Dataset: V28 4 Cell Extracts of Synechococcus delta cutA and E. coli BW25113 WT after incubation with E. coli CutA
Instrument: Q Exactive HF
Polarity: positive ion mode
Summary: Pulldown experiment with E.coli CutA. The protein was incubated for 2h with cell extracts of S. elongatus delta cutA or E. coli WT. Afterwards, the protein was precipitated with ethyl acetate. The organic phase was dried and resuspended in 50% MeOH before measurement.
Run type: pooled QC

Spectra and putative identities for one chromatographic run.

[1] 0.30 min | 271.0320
67.0132 (rel. int. 1) 68.0500 (rel. int. 6)[C4H6N+] 69.0704 (rel. int. 1) 78.0345 (rel. int. 1) 81.0705 (rel. int. 2) 92.0498 (rel. int. 19)[C6H6N+ from *c1ccc(N)cc1] 101.0598 (rel. int. 2) 108.0446 (rel. int. 44)[C6H6NO+] 110.0601 (rel. int. 5)[C6H8NO+] 116.0277 (rel. int. 6)[C3H6N3S+] 144.0638 (rel. int. 2) 156.0112 (rel. int. 100)[C6H6NO2S+ from *S(=O)(=O)c1ccc(N)cc1] 177.9735 (rel. int. 2)[C3H4N3O2S2+ loss of C6H7N] 271.0300 (rel. int. 5)[C9H11N4O2S2+ (precursor)]
Assignment: Neutral formula C9H10N4O2S2 ([M+H]+); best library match sulfamethizole, SMILES Cc1nnc(NS(=O)(=O)c2ccc(N)cc2)s1. Compound class: Benzenoids > Benzene and substituted derivatives.

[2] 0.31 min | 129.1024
55.0549 (rel. int. 6)[C4H7+ loss of C2H6N2O] 55.9350 (rel. int. 20) 56.0501 (rel. int. 1) 56.9654 (rel. int. 4) 58.0658 (rel. int. 2) 59.0496 (rel. int. 2) 69.0339 (rel. int. 1) 69.0704 (rel. int. 3) 70.9583 (rel. int. 4) 72.0811 (rel. int. 2) 72.9376 (rel. int. 1) 83.0494 (rel. int. 2) 83.0607 (rel. int. 3) 83.0859 (rel. int. 5) 84.0448 (rel. int. 19)[C4H6NO+ loss of C2H7N] 84.0813 (rel. int. 4)[C5H10N+ loss of CH3NO] 86.0607 (rel. int. 4)[C4H8NO+ loss of C2H5N] 88.9080 (rel. int. 2) 88.9688 (rel. int. 6) 101.0597 (rel. int. 1) 112.0997 (rel. int. 81) 129.1022 (rel. int. 100)[C6H13N2O+ (precursor)]
Assignment: Composition C6H13N2O+; not identified further. Confidence 0.93.

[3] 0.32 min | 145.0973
55.9349 (rel. int. 5) 56.0500 (rel. int. 6)[C3H6N+ loss of C3H7NO2] 59.9411 (rel. int. 17) 62.9295 (rel. int. 7) 69.0577 (rel. int. 8) 70.0654 (rel. int. 8)[C4H8N+ loss of C2H5NO2] 72.0449 (rel. int. 55)[C3H6NO+ loss of C3H7NO] 74.0606 (rel. int. 65)[C3H8NO+ loss of C3H5NO] 83.0609 (rel. int. 19)[C4H7N2+ loss of C2H6O2] 97.0764 (rel. int. 12)[C5H9N2+ loss of CH4O2] 98.0839 (rel. int. 7) 99.0917 (rel. int. 5)[C5H11N2+ loss of CH2O2] 100.0758 (rel. int. 7)[C5H10NO+ loss of CH3NO] 100.9671 (rel. int. 5) 117.0658 (rel. int. 13)[C4H9N2O2+ loss of C2H4] 117.9694 (rel. int. 8) 121.9664 (rel. int. 29) 122.0193 (rel. int. 27) 128.0941 (rel. int. 6) 132.9566 (rel. int. 6) 133.9644 (rel. int. 10) 145.0969 (rel. int. 100)[C6H13N2O2+ (precursor)]
Assignment: Composition C6H13N2O2+; not identified further. Confidence 0.95.

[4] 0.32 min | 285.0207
68.0499 (rel. int. 7)[C4H6N+] 78.0027 (rel. int. 2) 84.9222 (rel. int. 2) 92.0499 (rel. int. 17)[C6H6N+ from *c1ccc(N)cc1] 108.0446 (rel. int. 42)[C6H6NO+] 110.0602 (rel. int. 3)[C6H8NO+] 130.0166 (rel. int. 3)[C4H5ClN3+ from *Nc1ccc(Cl)nn1] 156.0112 (rel. int. 100)[C6H6NO2S+ from *S(=O)(=O)c1ccc(N)cc1] 206.8099 (rel. int. 3) 225.1702 (rel. int. 5) 268.9772 (rel. int. 4) 270.9750 (rel. int. 4)
Assignment: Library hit: Sulfachloropyridazine; C10H9ClN4O2S; [M+H]+; Nc1ccc(S(=O)(=O)Nc2ccc(Cl)nn2)cc1. Compound class: Benzene and substituted derivatives.

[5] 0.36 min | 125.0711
55.0549 (rel. int. 12)[C4H7+ loss of C2H2N2O] 55.9349 (rel. int. 4) 56.0501 (rel. int. 4)[C3H6N+ loss of C3H3NO] 56.9654 (rel. int. 4) 69.0338 (rel. int. 6)[C4H5O+ loss of C2H4N2] 69.0703 (rel. int. 5)[C5H9+ loss of CN2O] 79.0546 (rel. int. 12) 80.0497 (rel. int. 8)[C5H6N+ loss of CH3NO] 81.0703 (rel. int. 6) 82.0654 (rel. int. 3)[C5H8N+ loss of HNCO] 83.0493 (rel. int. 6)[C5H7O+ loss of CH2N2] 83.0609 (rel. int. 3)[C4H7N2+ loss of C2H2O] 95.0605 (rel. int. 5)[C5H7N2+ loss of CH2O] 96.0686 (rel. int. 9) 97.0649 (rel. int. 6) 97.0762 (rel. int. 5)[C5H9N2+ loss of CO] 97.1009 (rel. int. 3) 107.0491 (rel. int. 6) 107.0607 (rel. int. 4)[C6H7N2+ loss of H2O] 107.0855 (rel. int. 4) 119.9618 (rel. int. 3) 125.0708 (rel. int. 100)[C6H9N2O+ (precursor)]
Assignment: Composition C6H9N2O+; not identified further. Confidence 0.99.

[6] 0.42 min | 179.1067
53.0463 (rel. int. 8) 57.0707 (rel. int. 13)[C4H9+] 59.0498 (rel. int. 100)[C3H7O+] 75.9632 (rel. int. 8) 91.0544 (rel. int. 14)[C7H7+ loss of C4H8O2] 95.0603 (rel. int. 10) 109.0649 (rel. int. 12)[C7H9O+ loss of C4H6O] 119.0854 (rel. int. 46)[C9H11+ loss of C2H4O2] 121.0650 (rel. int. 20)[C8H9O+ loss of C3H6O] 133.0651 (rel. int. 14)[C9H9O+ loss of C2H6O] 137.0821 (rel. int. 31) 151.1128 (rel. int. 11)[C10H15O+ loss of CO] 161.0962 (rel. int. 65)[C11H13O+ loss of H2O] 164.0403 (rel. int. 12) 179.1066 (rel. int. 39)[C11H15O2+ (precursor)]
Assignment: Composition C11H15O2+; not identified further. Possibly formed in the source. Confidence 1.00.

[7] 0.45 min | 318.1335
162.0913 (rel. int. 2) 163.0992 (rel. int. 49)[C10H13NO+•] 164.1075 (rel. int. 2) 200.1069 (rel. int. 13)[C13H14NO+] 202.0856 (rel. int. 2) 204.1021 (rel. int. 3) 216.0659 (rel. int. 2) 216.1022 (rel. int. 5)[C13H14NO2+] 223.0203 (rel. int. 3) 226.0862 (rel. int. 2) 228.1022 (rel. int. 14)[C14H14NO2+ loss of C3H6O3] 229.1902 (rel. int. 2) 244.0609 (rel. int. 10)[C13H10NO4+ loss of C4H10O] 244.0959 (rel. int. 11) 254.0794 (rel. int. 3) 255.0887 (rel. int. 2) 262.0714 (rel. int. 6)[C13H12NO5+ loss of C4H8] 262.1065 (rel. int. 10) 272.0915 (rel. int. 99)[C15H14NO4+ loss of C2H6O] 290.1021 (rel. int. 97)[C15H16NO5+ loss of C2H4] 290.1348 (rel. int. 4) 318.1332 (rel. int. 100)[C17H20NO5+ (precursor)]
Assignment: C17H20NO5+; most likely C17H19NO5 as [M+H]+. No structure assigned. Confidence 0.84.

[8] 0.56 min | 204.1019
51.0242 (rel. int. 1) 51.0266 (rel. int. 1) 176.1069 (rel. int. 42)[C11H14NO+ loss of CO] 189.1145 (rel. int. 2) 204.1019 (rel. int. 100)[C12H14NO2+ (precursor)]
Assignment: Composition C12H14NO2+; not identified further. Confidence 0.99.

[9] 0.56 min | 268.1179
152.1071 (rel. int. 49)[C9H14NO+] 176.1069 (rel. int. 11)[C11H14NO+ loss of C2H4O4] 178.0861 (rel. int. 13)[C10H12NO2+ loss of C3H6O3] 188.1067 (rel. int. 5)[C12H14NO+ loss of CH4O4] 204.1020 (rel. int. 42)[C12H14NO2+ loss of CH2O2 + H2O] 214.1301 (rel. int. 3) 222.1115 (rel. int. 23) 250.1071 (rel. int. 100)[C13H16NO4+ loss of H2O] 268.1182 (rel. int. 12)[C13H18NO5+ (precursor)]
Assignment: C13H18NO5+; most likely C13H17NO5 as [M+H]+. No structure assigned. Confidence 0.89.

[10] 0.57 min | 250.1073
84.0447 (rel. int. 24)[C4H6NO+] 107.9197 (rel. int. 6) 152.1070 (rel. int. 94)[C9H14NO+ loss of C4H2O3] 176.1063 (rel. int. 18)[C11H14NO+ loss of C2H2O3] 178.0861 (rel. int. 23)[C10H12NO2+ loss of C3H4O2] 184.0166 (rel. int. 6) 188.1067 (rel. int. 10)[C12H14NO+ loss of CH2O3] 204.1016 (rel. int. 15)[C12H14NO2+ loss of CH2O2] 222.1120 (rel. int. 12)[C12H16NO3+ loss of CO] 250.1065 (rel. int. 100)[C13H16NO4+ (precursor)]
Assignment: Composition C13H16NO4+; not identified further. Confidence 0.99.

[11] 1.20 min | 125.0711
55.0184 (rel. int. 2)[C3H3O+ loss of C3H6N2] 55.0551 (rel. int. 3)[C4H7+ loss of C2H2N2O] 67.0547 (rel. int. 2)[C5H7+ loss of CH2N2O] 79.0544 (rel. int. 7) 80.0499 (rel. int. 6)[C5H6N+ loss of CH3NO] 81.0701 (rel. int. 3) 82.0652 (rel. int. 4)[C5H8N+ loss of HNCO] 83.0607 (rel. int. 2)[C4H7N2+ loss of C2H2O] 95.0607 (rel. int. 8)[C5H7N2+ loss of CH2O] 96.0686 (rel. int. 15) 97.0649 (rel. int. 3) 97.0761 (rel. int. 3)[C5H9N2+ loss of CO] 107.0494 (rel. int. 3) 107.0608 (rel. int. 3)[C6H7N2+ loss of H2O] 107.0853 (rel. int. 3) 116.9661 (rel. int. 6) 119.9623 (rel. int. 4) 125.0709 (rel. int. 100)[C6H9N2O+ (precursor)]
Assignment: Composition C6H9N2O+; not identified further. Confidence 0.99.

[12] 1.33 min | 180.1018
82.0656 (rel. int. 1) 96.0811 (rel. int. 1) 108.0811 (rel. int. 1) 124.0758 (rel. int. 2)[C7H10NO+ loss of C3H4O] 124.1121 (rel. int. 2)[C8H14N+ loss of C2O2] 134.0964 (rel. int. 3)[C9H12N+ loss of CH2O2] 135.1040 (rel. int. 1) 136.1120 (rel. int. 1)[C9H14N+ loss of CO2] 137.9871 (rel. int. 1) 152.0705 (rel. int. 1) 152.1069 (rel. int. 36)[C9H14NO+ loss of CO] 162.0912 (rel. int. 10)[C10H12NO+ loss of H2O] 180.1018 (rel. int. 100)[C10H14NO2+ (precursor)]
Assignment: Composition C10H14NO2+; not identified further. Confidence 1.00.
